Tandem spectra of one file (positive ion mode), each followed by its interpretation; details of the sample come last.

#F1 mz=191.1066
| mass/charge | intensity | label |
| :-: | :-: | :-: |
| 75.885 | 0.063 |  |
| 77.094 | 0.070 |  |
| 86.994 | 0.072 |  |
| 95.086 | 0.121 | C7H11+ loss of C5H4O2 |
| 145.101 | 0.097 | C11H13+ loss of CH2O2 |
| 163.112 | 0.085 | C11H15O+ loss of CO |
| 173.096 | 0.105 | C12H13O+ loss of H2O |
| 176.083 | 0.110 | C11H12O2+• |
| 191.107 | 1.000 | C12H15O2+ (precursor) |
-> Ion C12H15O2+, likely [M+H]+ of C12H14O2; structure open. It comes off at 7.3 min.
Ranked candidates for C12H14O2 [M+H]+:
Precocene I, COc1ccc2c(c1)OC(C)(C)C=C2 0.42
O=C1C=C(O)C2C1C1CCC2C12CC2 0.15
5-oxahexacyclo[5.5.1.02,6.03,10.04,8.09,13]tridecan-4-ol, OC12OC3C4C5CCC(C6C5C3C61)C42 0.05
other 0.38

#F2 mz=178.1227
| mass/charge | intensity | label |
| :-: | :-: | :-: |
| 58.066 | 0.161 | C3H8N+ |
| 64.941 | 0.035 |  |
| 67.055 | 0.051 | C5H7+ |
| 72.938 | 0.061 |  |
| 81.070 | 0.043 | C6H9+ loss of C5H7NO |
| 88.022 | 0.041 |  |
| 91.055 | 0.066 | C7H7+ loss of C4H9NO |
| 95.086 | 0.078 | C7H11+ loss of C4H5NO |
| 96.938 | 0.042 |  |
| 119.049 | 0.461 | C8H7O+ loss of C3H9N |
| 121.101 | 0.058 | C9H13+ loss of C2H3NO |
| 128.951 | 0.123 |  |
| 133.101 | 0.084 | C10H13+ loss of CH3NO |
| 146.961 | 0.137 |  |
| 155.974 | 0.225 |  |
| 178.123 | 1.000 | C11H16NO+ (precursor) |
-> Ion formula C11H16NO+; adduct and structure open. It comes off at 7.5 min.
Ranked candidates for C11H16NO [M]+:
(2-formylphenyl)methyl-trimethylazanium, C[N+](C)(C)Cc1ccccc1C=O 0.28
trimethyl(phenacyl)azanium, C[N+](C)(C)CC(=O)c1ccccc1 0.17
(3-formylphenyl)methyl-trimethylazanium, C[N+](C)(C)Cc1cccc(C=O)c1 0.11
(4-formylphenyl)methyl-trimethylazanium, C[N+](C)(C)Cc1ccc(C=O)cc1 0.07
other 0.37

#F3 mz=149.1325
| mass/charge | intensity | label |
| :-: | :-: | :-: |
| 65.039 | 0.053 | C5H5+ loss of C6H12 |
| 67.055 | 0.110 | C5H7+ loss of C6H10 |
| 67.936 | 0.125 |  |
| 69.071 | 0.064 | C5H9+ loss of C6H8 |
| 73.034 | 0.043 |  |
| 79.055 | 0.117 | C6H7+ loss of C5H10 |
| 81.070 | 0.305 | C6H9+ loss of C5H8 |
| 81.871 | 0.044 |  |
| 92.005 | 0.048 |  |
| 93.070 | 0.577 | C7H9+ loss of C4H8 |
| 106.035 | 0.042 |  |
| 107.086 | 0.429 | C8H11+ loss of C3H6 |
| 108.056 | 0.062 |  |
| 121.029 | 0.184 |  |
| 121.101 | 0.255 | C9H13+ loss of C2H4 |
| 126.972 | 0.135 |  |
| 132.057 | 0.054 |  |
| 140.951 | 0.080 |  |
| 144.982 | 0.100 |  |
| 149.133 | 1.000 | C11H17+ (precursor) |
-> Ion formula C11H17+; adduct and structure open. Possibly formed in the source. It comes off at 7.8 min.

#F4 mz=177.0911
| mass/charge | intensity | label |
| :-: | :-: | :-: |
| 58.066 | 0.094 |  |
| 72.938 | 0.046 |  |
| 82.107 | 0.029 |  |
| 83.014 | 0.035 | C4H3O2+ loss of C7H10 |
| 83.933 | 0.035 |  |
| 88.022 | 0.034 |  |
| 91.055 | 0.067 | C7H7+ loss of C4H6O2 |
| 101.979 | 0.031 |  |
| 107.086 | 0.041 | C8H11+ loss of C3H2O2 |
| 119.049 | 0.185 | C8H7O+ loss of C3H6O |
| 121.065 | 0.077 | C8H9O+ loss of C3H4O |
| 121.102 | 0.050 | C9H13+ loss of C2O2 |
| 131.086 | 0.036 | C10H11+ loss of CH2O2 |
| 135.927 | 0.041 |  |
| 137.875 | 0.035 |  |
| 149.096 | 0.159 | C10H13O+ loss of CO |
| 153.937 | 0.101 |  |
| 159.080 | 0.043 | C11H11O+ loss of H2O |
| 177.091 | 1.000 | C11H13O2+ (precursor) |
-> Ion formula C11H13O2+; adduct and structure open. It comes off at 7.9 min.
Ranked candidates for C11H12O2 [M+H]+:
Allyl phenylacetate, C=CCOC(=O)Cc1ccccc1 0.21
3-(4-methoxyphenyl)-2-methylprop-2-enal, COc1ccc(C=C(C)C=O)cc1 0.08
other 0.71

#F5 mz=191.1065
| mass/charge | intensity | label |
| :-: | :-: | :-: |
| 53.023 | 0.051 |  |
| 115.047 | 0.072 |  |
| 121.065 | 0.076 | C8H9O+ loss of C4H6O |
| 121.101 | 0.102 | C9H13+ loss of C3H2O2 |
| 126.108 | 0.069 |  |
| 133.065 | 0.084 | C9H9O+ loss of C3H6O |
| 135.117 | 0.092 | C10H15+ loss of C2O2 |
| 145.101 | 0.100 | C11H13+ loss of CH2O2 |
| 154.810 | 0.066 |  |
| 163.112 | 0.079 | C11H15O+ loss of CO |
| 191.106 | 1.000 | C12H15O2+ (precursor) |
-> Ion formula C12H15O2+; adduct and structure open. It comes off at 7.9 min.
Ranked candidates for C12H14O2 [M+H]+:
C=C(C)CC1=CC(=O)C(C)=C(C)C1=O 0.22
2,7-dimethyl-3,5-dihydro-2H-1-benzoxepin-4-one, Cc1ccc2c(c1)CC(=O)CC(C)O2 0.16
3,3-dimethyl-8,8a-dihydro-2H-naphthalene-1,4-dione, CC1(C)CC(=O)C2CC=CC=C2C1=O 0.10
6-ethenyl-3,6-dimethyl-4,7-dihydro-1-benzofuran-5-one, C=CC1(C)Cc2occ(C)c2CC1=O 0.05
other 0.47

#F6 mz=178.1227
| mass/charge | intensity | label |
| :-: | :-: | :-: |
| 54.978 | 0.039 |  |
| 55.935 | 0.053 |  |
| 58.066 | 0.216 | C3H8N+ |
| 72.938 | 0.057 |  |
| 79.107 | 0.045 |  |
| 90.948 | 0.055 |  |
| 91.055 | 0.093 | C7H7+ loss of C4H9NO |
| 95.086 | 0.056 | C7H11+ loss of C4H5NO |
| 107.086 | 0.074 | C8H11+ loss of C3H5NO |
| 113.964 | 0.144 |  |
| 119.049 | 0.517 | C8H7O+ loss of C3H9N |
| 128.951 | 0.104 |  |
| 131.974 | 0.084 |  |
| 146.961 | 0.138 |  |
| 155.975 | 0.220 |  |
| 178.122 | 1.000 | C11H16NO+ (precursor) |
-> Ion formula C11H16NO+; adduct and structure open. It comes off at 8.0 min.
Ranked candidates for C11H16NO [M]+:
(2-formylphenyl)methyl-trimethylazanium, C[N+](C)(C)Cc1ccccc1C=O 0.28
trimethyl(phenacyl)azanium, C[N+](C)(C)CC(=O)c1ccccc1 0.17
(3-formylphenyl)methyl-trimethylazanium, C[N+](C)(C)Cc1cccc(C=O)c1 0.11
(4-formylphenyl)methyl-trimethylazanium, C[N+](C)(C)Cc1ccc(C=O)cc1 0.07
other 0.37

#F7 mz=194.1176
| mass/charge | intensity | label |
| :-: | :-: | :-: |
| 58.066 | 0.123 | C3H8N+ |
| 109.102 | 0.042 | C8H13+ loss of C3H3NO2 |
| 135.044 | 0.474 | C8H7O2+ loss of C3H9N |
| 156.846 | 0.036 |  |
| 194.117 | 1.000 | C11H16NO2+ (precursor) |
-> Ion C11H16NO2+, likely [M+H]+ of C11H15NO2; structure open. It comes off at 9.1 min.
Ranked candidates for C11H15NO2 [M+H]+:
1,3-Benzodioxolylbutanamine, CCC(N)Cc1ccc2c(c1)OCO2 0.15
CNC(C)Cc1cccc(C(=O)O)c1 (in silico) 0.06
3-[[ethyl(methyl)amino]methyl]benzoic acid, CCN(C)Cc1cccc(C(=O)O)c1 0.05
other 0.74

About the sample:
Sample origin: Rattus norvegicus
Acquired on: Q Exactive
Preparation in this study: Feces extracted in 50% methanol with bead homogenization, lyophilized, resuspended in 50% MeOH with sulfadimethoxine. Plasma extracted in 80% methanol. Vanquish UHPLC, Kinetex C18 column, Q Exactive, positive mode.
This injection: material: feces; treatment: control diet; extract: methanol-water methanol-water (1:1); time: time point 2; strain: Sprague Dawley; method: C18 reverse phase, positive mode, Q Exactive; latitude and longitude as deposited: 42.06 N, 87.67 W
Study: ONR Primary - Stool and Plasma
Accession: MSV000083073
